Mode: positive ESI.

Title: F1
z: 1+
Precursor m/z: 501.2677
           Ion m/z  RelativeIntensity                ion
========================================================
          101.0712                  4
          129.1024                 12
          130.0501                 15         C5H8NO3+
          143.1180                  7        C7H15N2O+
          147.0766                 62       C5H11N2O3+
          157.0975                 21       C7H13N2O2+
          171.0767                 24       C7H11N2O3+
          175.1191                  6       C6H15N4O2+
          185.0923                 24       C8H13N2O3+
          187.1078                  5       C8H15N2O3+
          189.0872                  5       C7H13N2O4+
          227.1395                  6      C11H19N2O3+
          242.1138                 54      C10H16N3O4+
          242.1865                  4
          243.1177                  5
          256.1656                 10      C12H22N3O3+
          260.1611                 20      C11H22N3O4+
          274.1877                  6      C11H24N5O3+
          276.1710                  4      C15H22N3O2+
          284.1609                 53      C13H22N3O4+
          285.1664                  5
          288.2039                  5      C12H26N5O3+
          313.1515                  6      C13H21N4O5+
          327.2032                100      C15H27N4O4+
          328.2067                 11
          355.1982                 53      C16H27N4O5+
          356.2016                  8
          388.1831                  9      C15H26N5O7+
          398.2053                  4
          412.2191                  4 C18H30N5O6+ loss of C3H7NO2
          430.2303                 62 C18H32N5O7+ loss of C3H5NO
          431.2340                 10
          440.2151                  6 C19H30N5O7+ loss of C2H7NO
          458.2734                  5
          483.2616                  4
          501.2675                 61 C21H37N6O8+ (precursor)
END
Ion C21H37N6O8+, likely [M+H]+ of C21H36N6O8; structure open. It comes off at 38 s.

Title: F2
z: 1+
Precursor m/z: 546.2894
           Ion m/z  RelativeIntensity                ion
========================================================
          110.0715                  4          C5H8N3+
          115.0868                  2        C5H11N2O+
          127.0869                  4        C6H11N2O+
          129.1024                  8
          140.0818                  2        C6H10N3O+
          155.0817                  2       C7H11N2O2+
          157.1087                  3        C6H13N4O+
          173.1287                  3       C8H17N2O2+
          185.1649                  2       C10H21N2O+
          186.1243                  2       C8H16N3O2+
          199.1079                  2       C9H15N2O3+
          201.1237                  3       C9H17N2O3+
          209.1400                  4       C10H17N4O+
          213.1598                  2      C11H21N2O2+
          215.1398                  5      C10H19N2O3+
          226.1190                  2      C10H16N3O3+
          228.1348                  2      C10H18N3O3+
          229.1186                  1      C10H17N2O4+
          237.1351                  4      C11H17N4O2+
          241.1299                  3      C10H17N4O3+
          243.1334                  2      C11H19N2O4+
          249.1085                  2       C9H17N2O6+
          260.0754                  2
          269.1245                  2      C11H17N4O4+
          346.1615                  2      C14H24N3O7+
          377.1674                  2      C14H25N4O8+
          387.1976                  2      C15H27N6O6+
          398.1672                  2      C16H24N5O7+
          415.1941                  4      C16H27N6O7+
          416.1780                  5      C16H26N5O8+
          433.2049                 24      C16H29N6O8+
          434.2068                  2
          528.2772                  3 C22H38N7O8+ loss of H2O
          529.2615                 14 C22H37N6O9+ loss of NH3
          530.2658                  2
          546.2889                100 C22H40N7O9+ (precursor)
END
Ion C22H40N7O9+, likely [M+H]+ of C22H39N7O9; structure open. Class: Polypeptides. It comes off at 44 s.

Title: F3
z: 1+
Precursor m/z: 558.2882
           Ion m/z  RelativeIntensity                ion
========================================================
          101.0711                 16         C4H9N2O+
          129.1024                 42
          155.0816                 14       C7H11N2O2+
          157.0974                 14       C7H13N2O2+
          171.0766                 26       C7H11N2O3+
          171.1132                  9       C8H15N2O2+
          185.0924                 30       C8H13N2O3+
          186.0878                 42       C7H12N3O3+
          187.0716                 32       C7H11N2O4+
          197.1287                 14      C10H17N2O2+
          203.1030                 10       C8H15N2O4+
          204.0982                 54       C7H14N3O4+
          215.1396                 24      C10H19N2O3+
          227.1031                 15      C10H15N2O4+
          242.1139                 53      C10H16N3O4+
          242.1504                 15      C11H20N3O3+
          256.1659                 17      C12H22N3O3+
          284.1608                 50      C13H22N3O4+
          301.1515                 15      C12H21N4O5+
          301.1871                  9      C13H25N4O4+
          317.1827                 10      C13H25N4O5+
          327.2034                 82      C15H27N4O4+
          344.1822                 20      C15H26N3O6+
          353.1460                 18      C15H21N4O6+
          355.1983                 60      C16H27N4O5+
          367.1998                  9
          372.2240                 11
          384.2245                 12
          388.1838                  9      C15H26N5O7+
          412.2189                 37      C18H30N5O6+
          430.2306                 34      C18H32N5O7+
          455.2607                  9      C20H35N6O6+
          483.2578                 31
          487.2521                 36 C20H35N6O8+ loss of C3H5NO
          540.2768                  9 C23H38N7O8+ loss of H2O
          558.2893                100 C23H40N7O9+ (precursor)
END
Ion C23H40N7O9+, likely [M+H]+ of C23H39N7O9; structure open. It comes off at 45 s.

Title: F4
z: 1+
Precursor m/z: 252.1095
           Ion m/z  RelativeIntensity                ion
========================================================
          192.0882                 67 C8H10N5O+ loss of C2H4O2
          193.0919                  3
          220.0833                 30 C9H10N5O2+ loss of CH4O
          252.1095                100 C10H14N5O3+ (precursor)
END
Formula only (level 4): C10H13N5O3, [M+H]+. It comes off at 48 s.

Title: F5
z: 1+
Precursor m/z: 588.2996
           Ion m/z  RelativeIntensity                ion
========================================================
          129.1023                  8
          130.0499                  5         C5H8NO3+
          136.0619                  4          C5H6N5+
          143.1178                  4        C7H15N2O+
          147.0766                 20       C5H11N2O3+
          171.0766                 24       C7H11N2O3+
          188.1029                  9       C7H14N3O3+
          243.1342                  3
          254.1135                  5      C11H16N3O4+
          256.1662                  7      C12H22N3O3+
          260.1611                 13
          284.1609                 39      C13H22N3O4+
          285.1640                  5
          311.1352                  3
          329.1460                  4      C13H21N4O6+
          396.2242                  3
          412.2178                  3
          413.2032                  5      C18H29N4O7+
          414.2349                  5
          424.2196                 20
          430.2001                  3
          430.2301                100      C18H32N5O7+
          431.2325                 12
          442.2306                  5      C19H32N5O7+
          544.2776                  4
          570.2883                  7 C24H40N7O9+ loss of H2O
          588.3043                  5 C24H42N7O10+ (precursor)
END
Ion C24H42N7O10+, likely [M+H]+ of C24H41N7O10; structure open. Class: Carboxylic acids and derivatives. It comes off at 53 s.

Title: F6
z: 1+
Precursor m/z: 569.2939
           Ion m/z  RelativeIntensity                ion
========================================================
          110.0714                  5          C5H8N3+
          127.0868                 44        C6H11N2O+
          129.1022                  6
          155.0817                 62       C7H11N2O2+
          171.0769                 12       C7H11N2O3+
          189.0872                 40       C7H13N2O4+
          199.1442                 12      C10H19N2O2+
          211.1082                  3
          215.1392                  7      C10H19N2O3+
          227.1393                 20      C11H19N2O3+
          240.1345                  7      C11H18N3O3+
          260.0759                  9       C10H14NO7+
          268.1297                 21      C12H18N3O4+
          284.1607                  4      C13H22N3O4+
          286.1402                100      C12H20N3O5+
          287.1436                  6
          343.1617                 34      C14H23N4O6+
          353.2197                 11
          381.1769                  5      C17H25N4O6+
          381.2130                  6
          428.2016                  7
          456.2098                 58      C19H30N5O8+
          457.2119                  8
          466.1946                 12      C20H28N5O8+
          525.1980                  5
          551.2217                  3
          569.2934                 82 C25H41N6O9+ (precursor)
END
Ion C25H41N6O9+, likely [M+H]+ of C25H40N6O9; structure open. It comes off at 75 s.

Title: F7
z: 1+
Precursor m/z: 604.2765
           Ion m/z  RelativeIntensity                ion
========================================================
          129.1024                 11
          143.0816                  4       C6H11N2O2+
          150.0584                  5       C5H12NO2S+
          169.0611                  7        C7H9N2O3+
          171.0767                 39       C7H11N2O3+
          186.0878                 11       C7H12N3O3+
          188.1033                  3
          240.1347                  3
          242.1501                 15      C11H20N3O3+
          249.1274                 13
          270.1453                 77      C12H20N3O4+
          271.1485                  4
          306.1487                  4
          344.1939                  5      C14H26N5O5+
          353.1832                  5      C16H25N4O5+
          381.1762                  5
          419.1967                100     C17H31N4O6S+
          420.1999                  9
          438.1979                  5
          455.2253                  5      C19H31N6O7+
          586.2656                  4
END
Ion C24H42N7O9S+, likely [M+H]+ of C24H41N7O9S; structure open. Class: Carboxylic acids and derivatives. It comes off at 76 s.
Ranked candidates for C24H41N7O9S [M+H]+: CSCCC(NC(=O)C(NC(=O)CNC(=O)C1CC(O)CN1C(=O)C(CCC(N)=O)NC(=O)CN)C(C)C)C(=O)O (in silico), p=0.19; none of these, p=0.81

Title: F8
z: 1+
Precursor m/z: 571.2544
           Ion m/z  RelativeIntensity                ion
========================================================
          110.0717                  4
          116.0705                  3
          127.0868                100        C6H11N2O+
          128.0899                  5
          129.1024                 14
          155.0818                 79       C7H11N2O2+
          156.0769                  3
          156.0852                  4
          169.1334                  3
          171.0767                 13       C7H11N2O3+
          189.0868                  4
          199.1076                  3
          211.1441                  3
          228.0983                  5       C9H14N3O4+
          240.0990                  4
          240.1345                  4
          244.1292                  4
          245.1136                  4
          247.1115                 92
          248.1156                  4
          250.1191                 16      C12H16N3O3+
          268.1293                 26      C12H18N3O4+
          286.1396                  4      C12H20N3O5+
          286.1768                  4
          287.1429                  3
          297.1557                  3
          304.1332                 11
          325.1515                 27      C14H21N4O5+
          417.1808                 66     C17H29N4O6S+
          418.1840                 10
          422.2030                  8
          514.2340                 26 C22H36N5O7S+ loss of C2H3NO
          553.2462                 10 C24H37N6O7S+ loss of H2O
          571.2587                 46 C24H39N6O8S+ (precursor)
END
Ion C24H39N6O8S+, likely [M+H]+ of C24H38N6O8S; structure open. Class: Polypeptides. It comes off at 85 s.
Ranked candidates for C24H38N6O8S [M+H]+: CSCCC(NC(=O)C1CCCN1C(=O)CNC(=O)C1CC(O)CN1C(=O)C1CCCN1C(=O)CN)C(=O)O (in silico), p=0.12; none of these, p=0.88

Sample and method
Source: Pseudomonas sp. OV546
Acquired on: Q Exactive
Medium: R2A
Material: culture supernatant
Strain: Pseudomonas sp. OV546
Extract: methanol-water (1:1)
Method: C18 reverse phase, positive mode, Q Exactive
Dataset: Populus trees 153 microbial isolates
Tags: Populus tree, Plant-microbiome
